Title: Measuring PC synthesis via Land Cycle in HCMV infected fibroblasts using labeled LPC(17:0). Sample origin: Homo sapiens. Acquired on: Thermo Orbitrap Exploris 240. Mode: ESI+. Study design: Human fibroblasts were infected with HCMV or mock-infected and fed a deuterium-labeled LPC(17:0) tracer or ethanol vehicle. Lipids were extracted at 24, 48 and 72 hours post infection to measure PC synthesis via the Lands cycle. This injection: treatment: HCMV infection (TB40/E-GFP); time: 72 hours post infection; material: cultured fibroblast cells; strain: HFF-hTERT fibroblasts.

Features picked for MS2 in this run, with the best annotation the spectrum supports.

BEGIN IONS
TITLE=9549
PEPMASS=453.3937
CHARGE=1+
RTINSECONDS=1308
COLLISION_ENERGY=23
57.0699 6 C4H9+
71.0856 3 C5H11+
81.0698 8 C6H9+
83.0855 3 C6H11+
99.0804 3 C6H11O+
155.1429 4 C10H19O+
183.1747 4 C12H23O+
228.9593 3
228.9742 3
453.3934 100 C28H53O4+ precursor
END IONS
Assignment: Ion formula C28H53O4+; adduct and structure open. May be an in-source fragment. Estimated probability 0.94.

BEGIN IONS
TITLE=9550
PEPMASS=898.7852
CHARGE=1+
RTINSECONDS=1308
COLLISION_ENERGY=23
184.0738 6
202.0777 16 C16H10+•
599.5027 65 C39H67O4+
600.5051 12
601.5176 100 C39H69O4+
602.5227 4
603.5317 11
881.7590 5 C57H101O6+ (loss of NH3)
END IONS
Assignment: [M+NH4]+ of TG 54:5, C57H100O6 (rule-based lipid annotation).

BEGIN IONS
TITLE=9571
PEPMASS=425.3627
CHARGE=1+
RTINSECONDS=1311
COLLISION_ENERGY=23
57.0699 5 C4H9+
71.0854 3 C5H11+
81.0699 8 C6H9+
85.1011 2 C6H13+
95.0855 4 C7H11+
99.0803 2 C6H11O+
127.1118 5 C8H15O+
155.1432 11 C10H19O+
183.1744 3 C12H23O+
425.3624 100 C26H49O4+ precursor
END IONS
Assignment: Ion formula C26H49O4+; adduct and structure open. May be an in-source fragment. Estimated probability 1.00.

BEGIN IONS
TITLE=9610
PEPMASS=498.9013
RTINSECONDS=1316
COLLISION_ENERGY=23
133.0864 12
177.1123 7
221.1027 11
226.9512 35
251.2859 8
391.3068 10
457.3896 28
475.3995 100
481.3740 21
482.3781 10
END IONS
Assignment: No confident match or formula.

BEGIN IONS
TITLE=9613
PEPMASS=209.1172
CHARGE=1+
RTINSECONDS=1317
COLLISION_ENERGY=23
135.0804 81 C9H11O+ (loss of C3H6O2)
209.1172 100 C12H17O3+ precursor
END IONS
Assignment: Ion formula C12H17O3+; adduct and structure open. Estimated probability 0.96.

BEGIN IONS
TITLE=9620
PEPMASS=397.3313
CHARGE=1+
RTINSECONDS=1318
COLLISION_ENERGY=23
57.0699 10 C4H9+
67.0544 2 C5H7+
71.0855 3 C5H11+
81.0699 10 C6H9+
99.0805 3 C6H11O+
109.1012 2 C8H13+
127.1117 12 C8H15O+
155.1429 10 C10H19O+
228.9605 3
397.3315 100 C24H45O4+ precursor
END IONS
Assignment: Ion formula C24H45O4+; adduct and structure open. May be an in-source fragment. Estimated probability 0.99.

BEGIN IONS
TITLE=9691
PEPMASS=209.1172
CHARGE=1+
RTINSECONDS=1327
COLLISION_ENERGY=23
135.0804 67 C9H11O+ (loss of C3H6O2)
209.1171 100 C12H17O3+ precursor
END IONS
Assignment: Ion formula C12H17O3+; adduct and structure open. Estimated probability 0.92.

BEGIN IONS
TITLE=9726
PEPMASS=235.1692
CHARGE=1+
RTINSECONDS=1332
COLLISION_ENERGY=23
135.0805 1 C9H11O+ (loss of C6H12O)
179.1067 2 C11H15O2+ (loss of C4H8)
214.8203 1
228.9664 2
235.1691 100 C15H23O2+ precursor
END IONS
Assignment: Ion formula C15H23O2+; adduct and structure open. Estimated probability 0.95.

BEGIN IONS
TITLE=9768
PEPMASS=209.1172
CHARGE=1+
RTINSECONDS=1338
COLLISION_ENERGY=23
135.0804 79 C9H11O+ (loss of C3H6O2)
209.1172 100 C12H17O3+ precursor
END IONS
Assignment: Ion formula C12H17O3+; adduct and structure open. Estimated probability 0.92.

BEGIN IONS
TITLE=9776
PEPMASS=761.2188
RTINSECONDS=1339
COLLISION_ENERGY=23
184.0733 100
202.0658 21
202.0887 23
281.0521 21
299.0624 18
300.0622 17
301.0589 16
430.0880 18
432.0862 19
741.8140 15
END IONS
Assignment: Unassigned.

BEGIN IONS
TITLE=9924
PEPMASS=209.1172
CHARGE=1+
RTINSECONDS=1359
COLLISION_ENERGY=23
135.0804 74 C9H11O+ (loss of C3H6O2)
209.1171 100 C12H17O3+ precursor
END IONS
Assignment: Ion formula C12H17O3+; adduct and structure open. Estimated probability 0.92.
Candidates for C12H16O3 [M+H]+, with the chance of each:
14% ethyl 2-(4-methoxyphenyl)propanoate, CCOC(=O)C(C)c1ccc(OC)cc1
86% none of these

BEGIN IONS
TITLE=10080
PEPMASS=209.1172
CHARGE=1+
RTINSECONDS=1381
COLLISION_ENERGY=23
135.0804 67 C9H11O+ (loss of C3H6O2)
209.1171 100 C12H17O3+ precursor
END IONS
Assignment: Ion formula C12H17O3+; adduct and structure open. Estimated probability 0.92.
Candidates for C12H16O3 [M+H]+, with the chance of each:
14% ethyl 2-(4-methoxyphenyl)propanoate, CCOC(=O)C(C)c1ccc(OC)cc1
86% none of these

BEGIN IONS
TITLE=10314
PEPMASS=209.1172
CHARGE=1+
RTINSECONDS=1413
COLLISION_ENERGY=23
135.0804 72 C9H11O+ (loss of C3H6O2)
209.1171 100 C12H17O3+ precursor
END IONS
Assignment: Ion formula C12H17O3+; adduct and structure open. Estimated probability 0.98.

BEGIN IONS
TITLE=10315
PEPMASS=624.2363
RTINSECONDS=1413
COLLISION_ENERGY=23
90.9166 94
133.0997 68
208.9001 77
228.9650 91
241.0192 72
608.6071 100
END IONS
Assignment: No annotation.

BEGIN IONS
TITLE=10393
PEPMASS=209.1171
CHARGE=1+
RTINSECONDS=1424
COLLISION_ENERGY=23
46.9336 3
117.0297 2
135.0804 79 C9H11O+ (loss of C3H6O2)
209.1171 100 C12H17O3+ precursor
END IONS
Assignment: Ion formula C12H17O3+; adduct and structure open. Estimated probability 0.98.

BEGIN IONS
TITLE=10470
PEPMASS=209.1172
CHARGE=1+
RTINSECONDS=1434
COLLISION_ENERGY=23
135.0804 73 C9H11O+ (loss of C3H6O2)
202.0779 10
209.1173 100 C12H17O3+ precursor
END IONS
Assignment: Ion formula C12H17O3+; adduct and structure open. Estimated probability 0.98.

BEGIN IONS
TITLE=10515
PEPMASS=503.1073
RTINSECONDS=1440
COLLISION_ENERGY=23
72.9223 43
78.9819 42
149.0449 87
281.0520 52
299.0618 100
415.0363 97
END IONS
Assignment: Unknown.

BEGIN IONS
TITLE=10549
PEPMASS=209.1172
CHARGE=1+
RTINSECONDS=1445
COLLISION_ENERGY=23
92.9315 3
135.0804 72 C9H11O+ (loss of C3H6O2)
140.0533 3
209.1172 100 C12H17O3+ precursor
END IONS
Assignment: Ion formula C12H17O3+; adduct and structure open. Estimated probability 0.91.
Candidates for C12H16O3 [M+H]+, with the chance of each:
14% ethyl 2-(4-methoxyphenyl)propanoate, CCOC(=O)C(C)c1ccc(OC)cc1
86% none of these

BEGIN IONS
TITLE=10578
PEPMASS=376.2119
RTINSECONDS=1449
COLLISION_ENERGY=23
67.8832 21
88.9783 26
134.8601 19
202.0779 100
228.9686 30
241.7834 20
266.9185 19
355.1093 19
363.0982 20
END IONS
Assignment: Unassigned.

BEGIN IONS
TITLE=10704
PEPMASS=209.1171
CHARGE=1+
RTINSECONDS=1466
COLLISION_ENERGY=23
52.0527 2
62.9662 2
135.0804 67 C9H11O+ (loss of C3H6O2)
202.0777 12
209.1172 100 C12H17O3+ precursor
END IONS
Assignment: Ion formula C12H17O3+; adduct and structure open. Estimated probability 0.93.

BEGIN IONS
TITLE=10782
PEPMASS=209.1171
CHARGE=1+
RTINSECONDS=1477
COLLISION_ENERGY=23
80.9437 2
105.8491 3
106.1080 3
135.0804 81 C9H11O+ (loss of C3H6O2)
146.8944 3
170.0574 3
209.1173 100 C12H17O3+ precursor
END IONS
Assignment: Ion formula C12H17O3+; adduct and structure open. Estimated probability 0.96.
Candidates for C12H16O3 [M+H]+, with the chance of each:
12% ethyl 2-(4-methoxyphenyl)propanoate, CCOC(=O)C(C)c1ccc(OC)cc1
88% none of these

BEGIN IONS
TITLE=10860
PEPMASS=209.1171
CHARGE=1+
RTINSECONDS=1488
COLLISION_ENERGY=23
50.0105 2
51.9634 3
62.0334 2
135.0804 76 C9H11O+ (loss of C3H6O2)
140.8846 3
179.0697 3
209.1172 100 C12H17O3+ precursor
END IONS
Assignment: Ion formula C12H17O3+; adduct and structure open. Estimated probability 0.97.

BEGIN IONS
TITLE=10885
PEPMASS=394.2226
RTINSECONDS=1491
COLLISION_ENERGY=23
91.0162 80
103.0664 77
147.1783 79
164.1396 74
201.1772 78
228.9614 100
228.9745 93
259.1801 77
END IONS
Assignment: No confident match or formula.

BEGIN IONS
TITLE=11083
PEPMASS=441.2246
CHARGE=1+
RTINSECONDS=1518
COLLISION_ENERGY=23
50.0143 3 C4H2+•
191.0682 3 C9H12NaO3+
397.1129 3
441.2243 100 C24H34NaO6+ precursor
END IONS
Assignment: Ion formula C24H34NaO6+; adduct and structure open. Estimated probability 0.92.
Candidates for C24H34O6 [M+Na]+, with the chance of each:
30% COCC(Cc1ccc(OC)c(OC)c1)C(COC)Cc1ccc(OC)c(OC)c1
70% none of these

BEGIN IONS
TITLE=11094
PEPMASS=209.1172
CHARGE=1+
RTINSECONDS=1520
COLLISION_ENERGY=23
77.8883 2
135.0804 63 C9H11O+ (loss of C3H6O2)
202.0657 5
209.1172 100 C12H17O3+ precursor
END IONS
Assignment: Ion formula C12H17O3+; adduct and structure open. Estimated probability 0.98.

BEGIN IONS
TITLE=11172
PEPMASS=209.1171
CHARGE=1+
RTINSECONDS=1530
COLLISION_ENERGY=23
53.0047 2
135.0805 65 C9H11O+ (loss of C3H6O2)
172.0582 2
209.1172 100 C12H17O3+ precursor
END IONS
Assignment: Ion formula C12H17O3+; adduct and structure open. Estimated probability 0.98.

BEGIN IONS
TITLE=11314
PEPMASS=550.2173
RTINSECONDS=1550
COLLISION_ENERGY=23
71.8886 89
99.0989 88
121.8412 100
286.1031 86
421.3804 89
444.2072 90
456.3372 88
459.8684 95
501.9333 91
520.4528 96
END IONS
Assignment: Unknown.

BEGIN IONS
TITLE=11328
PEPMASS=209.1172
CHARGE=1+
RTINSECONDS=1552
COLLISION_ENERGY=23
80.9721 2
135.0805 69 C9H11O+ (loss of C3H6O2)
155.8417 2
195.0995 2
202.0893 5
209.1172 100 C12H17O3+ precursor
END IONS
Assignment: Ion formula C12H17O3+; adduct and structure open. Estimated probability 0.93.
Candidates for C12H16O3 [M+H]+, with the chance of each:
11% ethyl 2-(4-methoxyphenyl)propanoate, CCOC(=O)C(C)c1ccc(OC)cc1
89% none of these

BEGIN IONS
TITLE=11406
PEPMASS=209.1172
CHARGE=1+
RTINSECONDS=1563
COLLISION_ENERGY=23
135.0804 68 C9H11O+ (loss of C3H6O2)
196.0423 2
204.8178 2
209.1172 100 C12H17O3+ precursor
END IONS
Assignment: Ion formula C12H17O3+; adduct and structure open. Estimated probability 0.98.

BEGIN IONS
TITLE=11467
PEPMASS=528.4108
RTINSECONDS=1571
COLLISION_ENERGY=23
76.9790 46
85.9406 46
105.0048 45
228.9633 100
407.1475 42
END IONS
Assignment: Unassigned.

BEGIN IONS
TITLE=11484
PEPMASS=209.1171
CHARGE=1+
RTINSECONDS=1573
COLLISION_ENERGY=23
135.0804 78 C9H11O+ (loss of C3H6O2)
209.1172 100 C12H17O3+ precursor
END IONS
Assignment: Ion formula C12H17O3+; adduct and structure open. Estimated probability 0.92.

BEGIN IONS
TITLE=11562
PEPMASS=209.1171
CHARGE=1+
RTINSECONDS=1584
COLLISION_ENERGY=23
135.0804 75 C9H11O+ (loss of C3H6O2)
209.1172 100 C12H17O3+ precursor
END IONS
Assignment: Ion formula C12H17O3+; adduct and structure open. Estimated probability 0.98.

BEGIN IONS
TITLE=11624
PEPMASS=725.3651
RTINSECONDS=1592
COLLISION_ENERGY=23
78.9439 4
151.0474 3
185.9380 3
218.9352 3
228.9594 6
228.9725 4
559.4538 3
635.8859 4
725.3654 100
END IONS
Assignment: Unknown.

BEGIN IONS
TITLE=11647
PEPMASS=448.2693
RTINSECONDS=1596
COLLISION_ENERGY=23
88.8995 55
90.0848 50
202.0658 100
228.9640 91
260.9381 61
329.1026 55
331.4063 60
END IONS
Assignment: Unknown.

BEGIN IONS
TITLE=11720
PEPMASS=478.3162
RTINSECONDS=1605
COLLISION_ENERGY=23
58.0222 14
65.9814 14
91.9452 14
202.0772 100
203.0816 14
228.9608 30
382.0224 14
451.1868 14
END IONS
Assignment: Unassigned.

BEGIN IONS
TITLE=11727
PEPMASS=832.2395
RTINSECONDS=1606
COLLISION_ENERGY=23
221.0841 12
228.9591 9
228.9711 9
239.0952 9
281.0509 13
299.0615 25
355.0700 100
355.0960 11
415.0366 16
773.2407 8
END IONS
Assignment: No confident match or formula.

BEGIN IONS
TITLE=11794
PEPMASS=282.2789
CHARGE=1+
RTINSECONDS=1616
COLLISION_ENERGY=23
97.1017 5 C7H13+ (loss of C11H23NO)
135.1173 5 C10H15+ (loss of C8H21NO)
165.9985 4
202.0891 9
228.9660 5
247.2410 5 C18H31+ (loss of H2O + NH3)
265.2523 10 C18H33O+ (loss of NH3)
282.2790 100 C18H36NO+ precursor
END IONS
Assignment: Ion formula C18H36NO+; adduct and structure open. Estimated probability 1.00.

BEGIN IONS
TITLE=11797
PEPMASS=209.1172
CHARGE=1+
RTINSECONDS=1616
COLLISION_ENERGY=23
135.0804 77 C9H11O+ (loss of C3H6O2)
209.1171 100 C12H17O3+ precursor
END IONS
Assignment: Ion formula C12H17O3+; adduct and structure open. Estimated probability 0.95.
